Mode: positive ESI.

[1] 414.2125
379.176/100 <C20H27O7+ (loss of H2O + NH3)>
361.165/68 <C20H25O6+ (loss of 2 H2O + NH3)>
333.169/63 <C19H25O5+ (loss of CH7NO3)>
347.149/47 <C19H23O6+ (loss of CH9NO2)>
301.143/47 <C18H21O4+>
365.160/46 <C19H25O7+ (loss of CH7NO)>
319.154/43 <C18H23O5+ (loss of C2H9NO3)>
351.181/42 <C19H27O6+ (loss of CH5NO2)>
351.143/41 <C18H23O7+ (loss of C2H9NO)>
315.159/39 <C19H23O4+ (loss of CH9NO4)>
379.137/38
397.194/36
273.149/36 <C17H21O3+>
255.138/32 <C17H19O2+>
-> Likely formula C20H28O8 ([M+NH4]+, ion C20H32NO8+). Estimated probability 0.97. Eluted at 6.3 min.

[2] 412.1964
377.159/100 <C20H25O7+ (loss of H2O + NH3)>
412.195/76 <C20H30NO8+ (precursor)>
331.154/65 <C19H23O5+ (loss of CH7NO3)>
395.171/63 <C20H27O8+ (loss of NH3)>
359.149/57 <C20H23O6+ (loss of 2 H2O + NH3)>
349.165/47 <C19H25O6+ (loss of CH5NO2)>
317.139/37 <C18H21O5+ (loss of C2H9NO3)>
345.133/35 <C19H21O6+ (loss of CH9NO2)>
377.198/34
363.144/33 <C19H23O7+ (loss of CH7NO)>
271.133/30 <C17H19O3+>
313.143/30 <C19H21O4+ (loss of CH9NO4)>
299.128/29 <C18H19O4+>
359.187/28
-> Likely formula C20H26O8 ([M+NH4]+, ion C20H30NO8+). Estimated probability 0.96. Eluted at 6.3 min.

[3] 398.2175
363.181/100 <C20H27O6+ (loss of H2O + NH3)>
363.143/70
345.170/69 <C20H25O5+ (loss of 2 H2O + NH3)>
131.070/68 <C6H11O3+>
381.153/59
317.138/50 <C18H21O5+ (loss of C2H11NO2)>
335.149/49 <C18H23O6+ (loss of C2H9NO)>
317.175/45 <C19H25O4+ (loss of CH7NO3)>
285.149/41 <C18H21O3+>
303.122/40 <C17H19O5+ (loss of C3H13NO2)>
381.192/40 <C20H29O7+ (loss of NH3)>
157.050/39 <C7H9O4+>
267.138/38 <C18H19O2+>
366.149/38
-> Likely formula C20H28O7 ([M+NH4]+, ion C20H32NO7+). Estimated probability 0.96. Eluted at 6.4 min.

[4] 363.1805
363.180/100 <C20H27O6+ (precursor)>
345.171/57 <C20H25O5+ (loss of H2O)>
299.164/42 <C19H23O3+ (loss of CH2O2 + H2O)>
327.159/35 <C20H23O4+ (loss of 2 H2O)>
257.154/30 <C17H21O2+>
317.138/29 <C18H21O5+ (loss of C2H6O)>
317.175/28 <C19H25O4+ (loss of CH2O2)>
285.148/27 <C18H21O3+ (loss of C2H6O3)>
345.133/27
211.113/23 <C15H15O+>
225.128/22 <C16H17O+>
157.102/22 <C12H13+>
119.086/21 <C9H11+>
271.133/21 <C17H19O3+ (loss of C3H8O3)>
-> The ion is C20H27O6+. Estimated probability 1.00. Eluted at 6.4 min.

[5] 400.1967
365.159/100 <C19H25O7+ (loss of H2O + NH3)>
347.149/55 <C19H23O6+ (loss of 2 H2O + NH3)>
351.144/50 <C18H23O7+ (loss of CH7NO)>
319.154/49 <C18H23O5+ (loss of CH7NO3)>
287.128/47 <C17H19O4+>
305.138/45 <C17H21O5+ (loss of C2H9NO3)>
383.170/44 <C19H27O8+ (loss of NH3)>
333.133/42 <C18H21O6+ (loss of CH9NO2)>
337.164/42 <C18H25O6+ (loss of CH5NO2)>
347.186/35
365.198/31
291.159/29 <C17H23O4+>
259.133/28 <C16H19O3+>
301.143/28 <C18H21O4+ (loss of CH9NO4)>
-> Likely formula C19H26O8 ([M+NH4]+, ion C19H30NO8+). Estimated probability 0.96. Eluted at 6.4 min.

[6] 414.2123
379.177/100 <C20H27O7+ (loss of H2O + NH3)>
361.165/68 <C20H25O6+ (loss of 2 H2O + NH3)>
333.170/56 <C19H25O5+ (loss of CH7NO3)>
301.143/47 <C18H21O4+>
315.159/44 <C19H23O4+ (loss of CH9NO4)>
319.154/43 <C18H23O5+ (loss of C2H9NO3)>
347.149/43 <C19H23O6+ (loss of CH9NO2)>
365.162/34
273.148/33 <C17H21O3+>
259.133/32
397.193/30
351.181/30 <C19H27O6+ (loss of CH5NO2)>
333.133/28 <C18H21O6+ (loss of C2H11NO2)>
287.128/27 <C17H19O4+>
-> Likely formula C20H28O8 ([M+NH4]+, ion C20H32NO8+). Estimated probability 0.98. Eluted at 6.4 min.

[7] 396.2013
361.165/100 <C20H25O6+ (loss of H2O + NH3)>
379.177/71 <C20H27O7+ (loss of NH3)>
315.159/52 <C19H23O4+ (loss of CH7NO3)>
343.154/49 <C20H23O5+ (loss of 2 H2O + NH3)>
333.170/39 <C19H25O5+ (loss of CH5NO2)>
297.148/30 <C19H21O3+ (loss of CH9NO4)>
396.206/24 <C20H30NO7+ (precursor)>
283.133/24 <C18H19O3+>
269.154/24 <C18H21O2+>
301.144/23 <C18H21O4+ (loss of C2H9NO3)>
319.154/23 <C18H23O5+ (loss of C2H7NO2)>
361.127/20
255.138/19 <C17H19O2+>
347.149/19 <C19H23O6+ (loss of CH7NO)>
-> Likely formula C20H26O7 ([M+NH4]+, ion C20H30NO7+). Estimated probability 0.97. Eluted at 6.4 min.

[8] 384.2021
117.091/100 <C6H13O2+>
349.165/67 <C19H25O6+ (loss of H2O + NH3)>
303.159/39 <C18H23O4+ (loss of CH7NO3)>
331.154/38 <C19H23O5+ (loss of 2 H2O + NH3)>
175.133/38 <C9H19O3+>
367.176/35 <C19H27O7+ (loss of NH3)>
321.169/31 <C18H25O5+ (loss of CH5NO2)>
335.149/24 <C18H23O6+ (loss of CH7NO)>
289.143/24 <C17H21O4+ (loss of C2H9NO3)>
317.139/23 <C18H21O5+ (loss of CH9NO2)>
367.138/23
285.148/22 <C18H21O3+ (loss of CH9NO4)>
367.270/22
271.133/19 <C17H19O3+>
-> Likely formula C19H26O7 ([M+NH4]+, ion C19H30NO7+). Estimated probability 0.98. Eluted at 6.4 min.

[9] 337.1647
337.164/100 <C18H25O6+ (precursor)>
319.154/64 <C18H23O5+ (loss of H2O)>
273.149/52 <C17H21O3+ (loss of CH2O2 + H2O)>
259.133/36 <C16H19O3+ (loss of C2H6O3)>
301.143/34 <C18H21O4+ (loss of 2 H2O)>
291.159/34 <C17H23O4+ (loss of CH2O2)>
231.138/33 <C15H19O2+>
157.101/32 <C12H13+>
171.117/30 <C13H15+>
173.096/27 <C12H13O+>
217.122/26 <C14H17O2+>
145.101/26 <C11H13+>
159.117/25 <C12H15+>
245.153/24 <C16H21O2+ (loss of C2H4O4)>
-> The ion is C18H25O6+. Estimated probability 1.00. Eluted at 6.4 min.

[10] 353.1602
141.127/100 <C9H17O+>
133.101/85 <C10H13+>
353.158/67 <C18H25O7+ (precursor)>
335.149/59 <C18H23O6+ (loss of H2O)>
229.123/58 <C15H17O2+>
109.101/54 <C8H13+>
151.112/51 <C10H15O+>
275.128/51 <C16H19O4+ (loss of C2H6O3)>
169.123/51 <C10H17O2+>
289.144/48 <C17H21O4+ (loss of CH2O2 + H2O)>
215.108/48 <C14H15O2+>
107.086/45 <C8H11+>
105.070/41 <C8H9+>
119.085/41 <C9H11+>
-> The ion is C18H25O7+. Estimated probability 1.00. Eluted at 6.4 min.

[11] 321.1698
321.170/100 <C18H25O5+ (precursor)>
303.159/61 <C18H23O4+ (loss of H2O)>
261.148/55 <C16H21O3+ (loss of C2H4O2)>
257.154/32 <C17H21O2+ (loss of CH2O2 + H2O)>
243.138/27 <C16H19O2+ (loss of C2H6O3)>
275.164/26 <C17H23O3+ (loss of CH2O2)>
285.148/24 <C18H21O3+ (loss of 2 H2O)>
133.101/21 <C10H13+>
215.107/21 <C14H15O2+>
145.102/21 <C11H13+>
173.096/21 <C12H13O+>
107.085/20 <C8H11+>
171.117/19 <C13H15+>
229.123/19 <C15H17O2+ (loss of C3H8O3)>
-> The ion is C18H25O5+. Estimated probability 1.00. Eluted at 6.4 min.

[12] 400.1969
365.159/100 <C19H25O7+ (loss of H2O + NH3)>
319.154/55 <C18H23O5+ (loss of CH7NO3)>
347.149/54 <C19H23O6+ (loss of 2 H2O + NH3)>
305.138/51 <C17H21O5+ (loss of C2H9NO3)>
351.144/50 <C18H23O7+ (loss of CH7NO)>
337.164/42 <C18H25O6+ (loss of CH5NO2)>
383.170/41 <C19H27O8+ (loss of NH3)>
333.133/41 <C18H21O6+ (loss of CH9NO2)>
301.143/38 <C18H21O4+ (loss of CH9NO4)>
287.127/38 <C17H19O4+>
259.133/32 <C16H19O3+>
245.117/27
273.148/26 <C17H21O3+>
347.186/25
-> The ion is C19H30NO8+. Estimated probability 1.00. Eluted at 6.3 min.

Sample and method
Organism listed for the study: Coral reef
Setting: coral reef, Mo'orea (mesocosm incubation)
Material: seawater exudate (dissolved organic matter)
Data set: IIN - Coral Reef Metabolites Moorea
MassIVE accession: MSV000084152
